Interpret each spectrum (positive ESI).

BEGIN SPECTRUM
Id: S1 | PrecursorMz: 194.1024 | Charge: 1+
	[88.0217, 89]
	[90.0550, 55] C3H8NO2+
	[99.0441, 37] C5H7O2+
	[102.0550, 100] C4H8NO2+
	[127.0390, 39] C6H7O3+
	[128.0706, 22] C6H10NO2+
	[135.0440, 19]
	[158.0815, 18] C7H12NO3+
	[176.0921, 23] C7H14NO4+
	[194.1020, 61] C7H16NO5+ (precursor)
END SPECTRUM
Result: Composition C7H16NO5+; not identified further. Observed at 0.6 min.

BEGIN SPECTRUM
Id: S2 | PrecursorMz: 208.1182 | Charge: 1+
	[84.9600, 29]
	[88.0759, 52] C4H10NO+
	[99.0441, 45] C5H7O2+
	[104.0707, 100] C4H10NO2+
	[116.0706, 91] C5H10NO2+
	[142.0867, 26] C7H12NO2+
	[148.0968, 73] C6H14NO3+
	[149.0601, 37]
	[166.8666, 28]
	[208.1171, 80] C8H18NO5+ (precursor)
END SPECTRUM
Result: Composition C8H18NO5+; not identified further. Observed at 0.7 min.

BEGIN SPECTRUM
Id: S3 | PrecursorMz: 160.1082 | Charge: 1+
	[86.0602, 5] C4H8NO+
	[90.9477, 4]
	[101.0598, 100] C5H9O2+
	[113.9638, 31]
	[118.0863, 8] C5H12NO2+
	[128.0818, 6] C5H10N3O+
	[131.9743, 11]
	[160.1082, 56] C6H14N3O2+ (precursor)
END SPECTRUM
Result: Likely formula C6H13N3O2 ([M+H]+, ion C6H14N3O2+). Observed at 1.0 min.
Chance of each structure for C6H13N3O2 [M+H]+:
37% Guanidinobutyric acid methyl ester, COC(=O)CCCNC(=N)N
7% delta-guanidinovaleric acid, N=C(N)NCCCCC(=O)O
56% something else

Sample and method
Source given for the study: environmental samples
Acquired on: Q Exactive
Study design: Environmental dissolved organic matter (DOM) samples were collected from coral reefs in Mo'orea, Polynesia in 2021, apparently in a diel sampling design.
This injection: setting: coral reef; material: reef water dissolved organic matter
Title: Moorea2021 Diel PearlJam Recharge
Tags: Coral reefs, DOM
Accession: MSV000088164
